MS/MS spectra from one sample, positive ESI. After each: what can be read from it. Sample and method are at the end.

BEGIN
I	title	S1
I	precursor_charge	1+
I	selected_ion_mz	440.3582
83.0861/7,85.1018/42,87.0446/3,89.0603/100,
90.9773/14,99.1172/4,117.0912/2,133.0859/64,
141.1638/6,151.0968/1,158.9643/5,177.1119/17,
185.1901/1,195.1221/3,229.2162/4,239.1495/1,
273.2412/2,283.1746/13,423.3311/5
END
Ion C22H50NO7+, likely [M+NH4]+ of C22H46O7; structure open. Class: Organooxygen compounds. It comes off at 0.0 min.
Peak assignments: 229.2162 = C14H29O2+; 177.1119 = C8H17O4+; 141.1638 = C10H21+; 133.0859 = C6H13O3+; 89.0603 = C4H9O2+; 85.1018 = C6H13+; 83.0861 = C6H11+
Structure candidates for C22H46O7 [M+NH4]+, most likely first: 0.45 CCCCCCCCCCOCCOCCOCCOCCOCCOCCO; 0.06 CC(C)CCCCCCCOCCOCCOCCOCCOCCOCCO; 0.49 something else

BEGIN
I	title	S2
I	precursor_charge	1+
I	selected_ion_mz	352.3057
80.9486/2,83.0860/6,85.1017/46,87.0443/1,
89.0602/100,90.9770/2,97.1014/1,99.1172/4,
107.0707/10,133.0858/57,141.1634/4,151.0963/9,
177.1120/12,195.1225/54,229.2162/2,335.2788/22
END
Ion C18H42NO5+, likely [M+NH4]+ of C18H38O5; structure open. Class: Organooxygen compounds. It comes off at 0.0 min.
Peak assignments: 195.1225 = C8H19O5+; 151.0963 = C6H15O4+; 107.0707 = C4H11O3+; 85.1017 = C6H13+; 83.0860 = C6H11+
Structure candidates for C18H38O5 [M+NH4]+, most likely first: 0.20 2-[2-[2-(2-decoxyethoxy)ethoxy]ethoxy]ethanol, CCCCCCCCCCOCCOCCOCCOCCO; 0.05 2-[2-[2-[2-(8-methylnonoxy)ethoxy]ethoxy]ethoxy]ethanol, CC(C)CCCCCCCOCCOCCOCCOCCO; 0.75 something else

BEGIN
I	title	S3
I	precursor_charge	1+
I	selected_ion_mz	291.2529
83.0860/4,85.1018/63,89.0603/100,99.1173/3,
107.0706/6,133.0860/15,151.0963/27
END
Ion C16H35O4+, likely [M+H]+ of C16H34O4; structure open. Class: Organooxygen compounds. It comes off at 0.0 min.
Peak assignments: 151.0963 = C6H15O4+; 107.0706 = C4H11O3+; 85.1018 = C6H13+
Structure candidates for C16H34O4 [M+H]+, most likely first: 0.30 2-[2-(2-decoxyethoxy)ethoxy]ethanol, CCCCCCCCCCOCCOCCOCCO; 0.16 2-[2-[2-(8-methylnonoxy)ethoxy]ethoxy]ethanol, CC(C)CCCCCCCOCCOCCOCCO; 0.06 2-[2-[2-(7-methylnonoxy)ethoxy]ethoxy]ethanol, CCC(C)CCCCCCOCCOCCOCCO; 0.06 2-[2-[2-(3-methylnonoxy)ethoxy]ethoxy]ethanol, CCCCCCC(C)CCOCCOCCOCCO; 0.42 something else

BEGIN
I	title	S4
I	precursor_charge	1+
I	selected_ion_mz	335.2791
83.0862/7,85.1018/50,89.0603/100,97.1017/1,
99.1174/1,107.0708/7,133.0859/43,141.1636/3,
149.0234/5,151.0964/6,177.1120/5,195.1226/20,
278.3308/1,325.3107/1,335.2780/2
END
The ion is C18H39O5+. Class: Organooxygen compounds. It comes off at 0.0 min.
Peak assignments: 335.2780 = C18H39O5+ precursor; 195.1226 = C8H19O5+; 151.0964 = C6H15O4+; 107.0708 = C4H11O3+; 85.1018 = C6H13+; 83.0862 = C6H11+

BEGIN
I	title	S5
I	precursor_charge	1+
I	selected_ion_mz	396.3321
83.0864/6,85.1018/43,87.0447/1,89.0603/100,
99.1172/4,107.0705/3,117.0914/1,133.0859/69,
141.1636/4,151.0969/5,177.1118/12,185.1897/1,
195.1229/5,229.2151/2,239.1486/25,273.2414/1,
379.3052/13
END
Ion C20H46NO6+, likely [M+NH4]+ of C20H42O6; structure open. Class: Organooxygen compounds. It comes off at 0.3 min.
Peak assignments: 195.1229 = C8H19O5+; 177.1118 = C8H17O4+; 151.0969 = C6H15O4+; 141.1636 = C10H21+; 133.0859 = C6H13O3+; 89.0603 = C4H9O2+; 85.1018 = C6H13+; 83.0864 = C6H11+
Structure candidates for C20H42O6 [M+NH4]+, most likely first: 0.52 2-[2-[2-[2-(2-decoxyethoxy)ethoxy]ethoxy]ethoxy]ethanol, CCCCCCCCCCOCCOCCOCCOCCOCCO; 0.06 CCCCC(C)CCCCOCCOCCOCCOCCOCCO; 0.05 CCCCCCC(C)CCOCCOCCOCCOCCOCCO; 0.04 CC(C)CCCCCCCOCCOCCOCCOCCOCCO; 0.04 CCCCCC(C)CCCOCCOCCOCCOCCOCCO; 0.29 something else

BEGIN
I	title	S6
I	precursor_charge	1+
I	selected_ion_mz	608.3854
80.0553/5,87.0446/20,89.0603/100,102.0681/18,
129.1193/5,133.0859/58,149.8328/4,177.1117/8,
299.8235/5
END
HO-PEG13-OH, OCCOCCOCCOCCOCCOCCOCCOCCOCCOCCOCCOCCOCCO; C26H54O14, [M+NH4]+. No standard was run. Class: Organooxygen compounds. It comes off at 0.5 min.
Peak assignments: 133.0859 = C6H13O3+ (*CCOCCOCCO); 89.0603 = C4H9O2+ (*CCOCCO); 87.0446 = C4H7O2+
Structure candidates for C26H54O14 [M+NH4]+, most likely first: 0.95 HO-PEG13-OH, OCCOCCOCCOCCOCCOCCOCCOCCOCCOCCOCCOCCOCCO; 0.05 something else

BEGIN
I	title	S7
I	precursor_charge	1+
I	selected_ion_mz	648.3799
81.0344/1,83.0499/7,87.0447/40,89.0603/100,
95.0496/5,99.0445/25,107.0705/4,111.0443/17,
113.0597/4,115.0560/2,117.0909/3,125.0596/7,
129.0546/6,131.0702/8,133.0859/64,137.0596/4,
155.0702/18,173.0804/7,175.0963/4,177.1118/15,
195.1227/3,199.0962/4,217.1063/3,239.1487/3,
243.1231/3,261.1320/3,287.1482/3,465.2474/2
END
Ion C28H58NO15+, likely [M+NH4]+ of C28H54O15; structure open. It comes off at 0.5 min.
Peak assignments: 177.1118 = C8H17O4+; 155.0702 = C8H11O3+; 137.0596 = C8H9O2+; 133.0859 = C6H13O3+; 131.0702 = C6H11O3+; 129.0546 = C6H9O3+; 125.0596 = C7H9O2+; 113.0597 = C6H9O2+; 111.0443 = C6H7O2+; 99.0445 = C5H7O2+; 95.0496 = C6H7O+; 89.0603 = C4H9O2+; 87.0447 = C4H7O2+; 83.0499 = C5H7O+
Structure candidates for C28H54O15 [M+NH4]+, most likely first: 0.14 OCCOCCOCCOCCOCCOCCOC1COC2C(OCCOCCOCCOCCOCCO)COC12 (in silico); 0.86 something else

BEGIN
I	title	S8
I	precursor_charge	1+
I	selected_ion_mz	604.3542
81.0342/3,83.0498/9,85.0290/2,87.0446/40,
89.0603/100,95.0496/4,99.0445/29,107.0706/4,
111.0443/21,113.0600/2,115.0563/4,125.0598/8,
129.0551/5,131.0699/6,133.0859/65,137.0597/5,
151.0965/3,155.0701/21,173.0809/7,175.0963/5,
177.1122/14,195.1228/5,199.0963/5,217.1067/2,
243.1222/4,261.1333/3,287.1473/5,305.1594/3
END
Ion C26H54NO14+, likely [M+NH4]+ of C26H50O14; structure open. It comes off at 0.5 min.
Peak assignments: 199.0963 = C10H15O4+; 195.1228 = C8H19O5+; 177.1122 = C8H17O4+; 175.0963 = C8H15O4+; 173.0809 = C8H13O4+; 155.0701 = C8H11O3+; 137.0597 = C8H9O2+; 133.0859 = C6H13O3+; 131.0699 = C6H11O3+; 129.0551 = C6H9O3+; 125.0598 = C7H9O2+; 111.0443 = C6H7O2+; 99.0445 = C5H7O2+; 89.0603 = C4H9O2+; 87.0446 = C4H7O2+; 83.0498 = C5H7O+

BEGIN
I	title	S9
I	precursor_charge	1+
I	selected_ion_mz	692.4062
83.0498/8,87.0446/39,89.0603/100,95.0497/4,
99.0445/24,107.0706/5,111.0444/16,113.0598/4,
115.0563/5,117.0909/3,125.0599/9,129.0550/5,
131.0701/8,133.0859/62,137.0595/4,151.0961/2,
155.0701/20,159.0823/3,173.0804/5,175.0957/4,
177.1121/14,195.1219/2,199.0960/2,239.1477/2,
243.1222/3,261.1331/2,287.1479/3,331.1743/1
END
Ion C30H62NO16+, likely [M+NH4]+ of C30H58O16; structure open. It comes off at 0.5 min.
Peak assignments: 177.1121 = C8H17O4+; 155.0701 = C8H11O3+; 133.0859 = C6H13O3+; 131.0701 = C6H11O3+; 129.0550 = C6H9O3+; 125.0599 = C7H9O2+; 113.0598 = C6H9O2+; 111.0444 = C6H7O2+; 107.0706 = C4H11O3+; 99.0445 = C5H7O2+; 95.0497 = C6H7O+; 89.0603 = C4H9O2+; 87.0446 = C4H7O2+; 83.0498 = C5H7O+

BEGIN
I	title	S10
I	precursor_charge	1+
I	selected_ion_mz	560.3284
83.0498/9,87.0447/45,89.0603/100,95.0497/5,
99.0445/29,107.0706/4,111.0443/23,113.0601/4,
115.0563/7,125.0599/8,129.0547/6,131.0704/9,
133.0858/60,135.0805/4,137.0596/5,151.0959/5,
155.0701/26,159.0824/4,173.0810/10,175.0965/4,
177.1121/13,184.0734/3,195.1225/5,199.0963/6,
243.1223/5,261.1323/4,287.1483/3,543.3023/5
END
Ion C24H50NO13+, likely [M+NH4]+ of C24H46O13; structure open. It comes off at 0.5 min.
Peak assignments: 543.3023 = C24H47O13+; 199.0963 = C10H15O4+; 195.1225 = C8H19O5+; 177.1121 = C8H17O4+; 173.0810 = C8H13O4+; 155.0701 = C8H11O3+; 137.0596 = C8H9O2+; 135.0805 = C9H11O+; 133.0858 = C6H13O3+; 131.0704 = C6H11O3+; 129.0547 = C6H9O3+; 125.0599 = C7H9O2+; 113.0601 = C6H9O2+; 111.0443 = C6H7O2+; 99.0445 = C5H7O2+; 95.0497 = C6H7O+; 89.0603 = C4H9O2+; 87.0447 = C4H7O2+; 83.0498 = C5H7O+

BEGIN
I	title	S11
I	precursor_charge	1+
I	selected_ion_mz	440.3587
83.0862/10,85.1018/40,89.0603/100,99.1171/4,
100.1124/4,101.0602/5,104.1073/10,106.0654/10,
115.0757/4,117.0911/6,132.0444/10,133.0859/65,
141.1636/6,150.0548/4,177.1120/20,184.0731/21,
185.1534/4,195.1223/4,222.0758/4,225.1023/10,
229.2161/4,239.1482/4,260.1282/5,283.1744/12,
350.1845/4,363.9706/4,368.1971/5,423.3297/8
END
Ion C22H50NO7+, likely [M+NH4]+ of C22H46O7; structure open. Class: Organooxygen compounds. It comes off at 0.6 min.
Peak assignments: 229.2161 = C14H29O2+; 177.1120 = C8H17O4+; 141.1636 = C10H21+; 133.0859 = C6H13O3+; 117.0911 = C6H13O2+; 101.0602 = C5H9O2+; 99.1171 = C7H15+; 89.0603 = C4H9O2+; 85.1018 = C6H13+; 83.0862 = C6H11+
Structure candidates for C22H46O7 [M+NH4]+, most likely first: 0.45 CCCCCCCCCCOCCOCCOCCOCCOCCOCCO; 0.06 CC(C)CCCCCCCOCCOCCOCCOCCOCCOCCO; 0.49 something else

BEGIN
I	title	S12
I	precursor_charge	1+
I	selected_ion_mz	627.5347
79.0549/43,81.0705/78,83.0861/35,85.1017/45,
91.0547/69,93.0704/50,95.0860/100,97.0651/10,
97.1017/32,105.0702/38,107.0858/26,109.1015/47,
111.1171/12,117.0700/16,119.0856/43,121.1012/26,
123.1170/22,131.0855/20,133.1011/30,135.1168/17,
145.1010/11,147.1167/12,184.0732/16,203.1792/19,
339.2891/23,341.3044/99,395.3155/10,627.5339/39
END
Ion C41H71O4+, likely [M+H-H2O]+ of C41H72O5; structure open. Class: Glycerolipids. It comes off at 0.7 min.
Peak assignments: 627.5339 = C41H71O4+ precursor; 184.0732 = C9H12O4+•; 147.1167 = C11H15+; 145.1010 = C11H13+; 135.1168 = C10H15+; 133.1011 = C10H13+; 131.0855 = C10H11+; 123.1170 = C9H15+; 121.1012 = C9H13+; 119.0856 = C9H11+; 117.0700 = C9H9+; 111.1171 = C8H15+; 109.1015 = C8H13+; 107.0858 = C8H11+; 105.0702 = C8H9+; 97.1017 = C7H13+; 97.0651 = C6H9O+; 95.0860 = C7H11+; 93.0704 = C7H9+; 91.0547 = C7H7+; 85.1017 = C6H13+; 83.0861 = C6H11+; 81.0705 = C6H9+; 79.0549 = C6H7+

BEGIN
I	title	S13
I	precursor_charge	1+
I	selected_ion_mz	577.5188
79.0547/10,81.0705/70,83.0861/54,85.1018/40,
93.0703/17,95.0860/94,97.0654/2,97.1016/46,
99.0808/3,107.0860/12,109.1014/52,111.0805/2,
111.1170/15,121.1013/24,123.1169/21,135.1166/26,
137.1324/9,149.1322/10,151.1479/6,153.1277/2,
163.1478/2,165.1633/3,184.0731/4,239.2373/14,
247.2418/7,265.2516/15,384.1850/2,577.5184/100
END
The ion is C37H69O4+. Class: Glycerolipids. It comes off at 0.7 min.
Peak assignments: 577.5184 = C37H69O4+ precursor; 239.2373 = C16H31O+; 151.1479 = C11H19+; 149.1322 = C11H17+; 137.1324 = C10H17+; 135.1166 = C10H15+; 123.1169 = C9H15+; 121.1013 = C9H13+; 111.1170 = C8H15+; 109.1014 = C8H13+; 107.0860 = C8H11+; 97.1016 = C7H13+; 95.0860 = C7H11+; 93.0703 = C7H9+; 85.1018 = C6H13+; 83.0861 = C6H11+; 81.0705 = C6H9+; 79.0547 = C6H7+

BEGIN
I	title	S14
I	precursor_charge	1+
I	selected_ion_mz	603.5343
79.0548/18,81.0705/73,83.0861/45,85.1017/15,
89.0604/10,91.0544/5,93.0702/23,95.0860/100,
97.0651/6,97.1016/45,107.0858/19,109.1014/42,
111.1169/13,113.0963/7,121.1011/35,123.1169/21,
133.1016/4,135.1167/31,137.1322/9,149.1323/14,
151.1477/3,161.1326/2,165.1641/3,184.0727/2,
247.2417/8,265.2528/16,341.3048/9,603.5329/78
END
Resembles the [M+H-H2O]+ spectrum of DG 34:1 (m/z 577.5190); the precursor differs by +C2H2. Ion formula C39H71O4+. Likely change: C2H2 more (two carbons and a double bond). The scaffold is a hypothesis. It comes off at 0.7 min.
Peak assignments: 603.5329 = C39H71O4+ precursor; 265.2528 = C18H33O+; 165.1641 = C12H21+; 161.1326 = C12H17+; 151.1477 = C11H19+; 149.1323 = C11H17+; 137.1322 = C10H17+; 135.1167 = C10H15+; 133.1016 = C10H13+; 123.1169 = C9H15+; 121.1011 = C9H13+; 111.1169 = C8H15+; 109.1014 = C8H13+; 107.0858 = C8H11+; 97.1016 = C7H13+; 95.0860 = C7H11+; 93.0702 = C7H9+; 85.1017 = C6H13+; 83.0861 = C6H11+; 81.0705 = C6H9+; 79.0548 = C6H7+

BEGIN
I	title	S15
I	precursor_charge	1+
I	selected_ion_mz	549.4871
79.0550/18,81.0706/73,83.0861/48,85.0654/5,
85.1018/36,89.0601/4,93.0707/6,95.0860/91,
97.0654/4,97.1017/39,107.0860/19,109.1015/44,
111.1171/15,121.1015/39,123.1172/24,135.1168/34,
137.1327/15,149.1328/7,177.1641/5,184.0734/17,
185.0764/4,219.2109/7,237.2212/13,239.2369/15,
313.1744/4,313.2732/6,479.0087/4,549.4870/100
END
The ion is C35H65O4+. Class: Glycerolipids. It comes off at 0.7 min.
Peak assignments: 549.4870 = C35H65O4+ precursor; 239.2369 = C16H31O+; 237.2212 = C16H29O+; 219.2109 = C16H27+; 184.0734 = C9H12O4+•; 177.1641 = C13H21+; 149.1328 = C11H17+; 137.1327 = C10H17+; 135.1168 = C10H15+; 123.1172 = C9H15+; 121.1015 = C9H13+; 111.1171 = C8H15+; 109.1015 = C8H13+; 107.0860 = C8H11+; 97.1017 = C7H13+; 97.0654 = C6H9O+; 95.0860 = C7H11+; 93.0707 = C7H9+; 85.1018 = C6H13+; 85.0654 = C5H9O+; 83.0861 = C6H11+; 81.0706 = C6H9+; 79.0550 = C6H7+

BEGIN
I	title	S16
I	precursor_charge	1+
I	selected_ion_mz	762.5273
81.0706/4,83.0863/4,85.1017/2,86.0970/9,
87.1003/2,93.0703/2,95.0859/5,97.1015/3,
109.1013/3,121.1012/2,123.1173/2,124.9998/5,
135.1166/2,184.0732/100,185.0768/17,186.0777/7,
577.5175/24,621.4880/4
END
Lipid PS 34:1 (C40H76NO10P, [M+H]+); chains and positions are not fixed. It comes off at 0.7 min.
Peak assignments: 621.4880 = C34H70O7P+; 184.0732 = C5H15NO4P+; 124.9998 = C2H6O4P+; 95.0859 = C7H11+; 86.0970 = C5H12N+; 81.0706 = C6H9+

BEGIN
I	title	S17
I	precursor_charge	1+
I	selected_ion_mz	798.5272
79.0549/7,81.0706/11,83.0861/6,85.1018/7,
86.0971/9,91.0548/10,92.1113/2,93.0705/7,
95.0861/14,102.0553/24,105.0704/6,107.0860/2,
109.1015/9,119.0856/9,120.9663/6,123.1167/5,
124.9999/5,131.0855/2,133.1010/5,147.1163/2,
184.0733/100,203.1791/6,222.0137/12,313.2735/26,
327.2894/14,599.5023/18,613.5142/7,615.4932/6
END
Lipid PS 37:4 (C43H76NO10P, [M+H]+); chains and positions are not fixed. It comes off at 0.7 min.
Peak assignments: 615.4932 = C39H68O3P+; 184.0733 = C5H15NO4P+; 133.1010 = C10H13+; 124.9999 = C2H6O4P+; 123.1167 = C9H15+; 119.0856 = C9H11+; 109.1015 = C8H13+; 105.0704 = C8H9+; 102.0553 = C4H8NO2+; 95.0861 = C7H11+; 93.0705 = C7H9+; 91.0548 = C7H7+; 86.0971 = C5H12N+; 85.1018 = C6H13+; 83.0861 = C6H11+; 81.0706 = C6H9+; 79.0549 = C6H7+

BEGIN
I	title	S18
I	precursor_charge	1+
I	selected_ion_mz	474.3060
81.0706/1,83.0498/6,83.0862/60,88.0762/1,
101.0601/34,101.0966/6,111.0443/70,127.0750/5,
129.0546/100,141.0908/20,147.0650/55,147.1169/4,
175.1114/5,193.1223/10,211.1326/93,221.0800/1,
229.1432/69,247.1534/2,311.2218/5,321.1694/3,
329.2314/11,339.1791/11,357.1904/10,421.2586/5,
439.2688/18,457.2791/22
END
The ion is C24H44NO8+. It comes off at 0.7 min.
Peak assignments: 193.1223 = C12H17O2+; 147.0650 = C6H11O4+; 141.0908 = C8H13O2+; 129.0546 = C6H9O3+; 127.0750 = C7H11O2+; 111.0443 = C6H7O2+; 101.0966 = C6H13O+; 101.0601 = C5H9O2+; 83.0862 = C6H11+; 83.0498 = C5H7O+

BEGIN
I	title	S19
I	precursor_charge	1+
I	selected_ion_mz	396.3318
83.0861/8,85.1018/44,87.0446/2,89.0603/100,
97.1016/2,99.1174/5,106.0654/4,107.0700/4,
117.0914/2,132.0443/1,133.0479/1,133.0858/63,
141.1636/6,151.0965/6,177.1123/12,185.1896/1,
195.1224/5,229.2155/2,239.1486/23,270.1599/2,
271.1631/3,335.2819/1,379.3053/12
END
Ion C20H46NO6+, likely [M+NH4]+ of C20H42O6; structure open. Class: Organooxygen compounds. It comes off at 0.7 min.
Peak assignments: 177.1123 = C8H17O4+; 151.0965 = C6H15O4+; 141.1636 = C10H21+; 133.0858 = C6H13O3+; 99.1174 = C7H15+; 89.0603 = C4H9O2+; 85.1018 = C6H13+; 83.0861 = C6H11+
Structure candidates for C20H42O6 [M+NH4]+, most likely first: 0.52 2-[2-[2-[2-(2-decoxyethoxy)ethoxy]ethoxy]ethoxy]ethanol, CCCCCCCCCCOCCOCCOCCOCCOCCO; 0.06 CCCCC(C)CCCCOCCOCCOCCOCCOCCO; 0.05 CCCCCCC(C)CCOCCOCCOCCOCCOCCO; 0.04 CC(C)CCCCCCCOCCOCCOCCOCCOCCO; 0.04 CCCCCC(C)CCCOCCOCCOCCOCCOCCO; 0.29 something else

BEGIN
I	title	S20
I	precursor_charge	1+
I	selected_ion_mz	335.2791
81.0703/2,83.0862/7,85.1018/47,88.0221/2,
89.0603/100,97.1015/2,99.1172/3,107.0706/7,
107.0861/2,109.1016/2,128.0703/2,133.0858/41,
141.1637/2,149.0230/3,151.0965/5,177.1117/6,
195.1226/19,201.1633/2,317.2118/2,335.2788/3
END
Ion C18H39O5+, likely [M+H]+ of C18H38O5; structure open. Class: Organooxygen compounds. It comes off at 0.7 min.
Peak assignments: 335.2788 = C18H39O5+ precursor; 195.1226 = C8H19O5+; 151.0965 = C6H15O4+; 107.0706 = C4H11O3+; 85.1018 = C6H13+; 83.0862 = C6H11+
Structure candidates for C18H38O5 [M+H]+, most likely first: 0.30 2-[2-[2-(2-decoxyethoxy)ethoxy]ethoxy]ethanol, CCCCCCCCCCOCCOCCOCCOCCO; 0.07 2-[2-[2-[2-(3-methylnonoxy)ethoxy]ethoxy]ethoxy]ethanol, CCCCCCC(C)CCOCCOCCOCCOCCO; 0.06 2-[2-[2-[2-(8-methylnonoxy)ethoxy]ethoxy]ethoxy]ethanol, CC(C)CCCCCCCOCCOCCOCCOCCO; 0.03 2-[2-[2-[2-(7-methylnonoxy)ethoxy]ethoxy]ethoxy]ethanol, CCC(C)CCCCCCOCCOCCOCCOCCO; 0.54 something else

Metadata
Source: Homo sapiens
Mass spectrometer: Exactive (Thermo Scientific)
This injection: material: hepatoma cells; extract: chloroform/methanol; treatment: palmitate; strain: HepG2
Project: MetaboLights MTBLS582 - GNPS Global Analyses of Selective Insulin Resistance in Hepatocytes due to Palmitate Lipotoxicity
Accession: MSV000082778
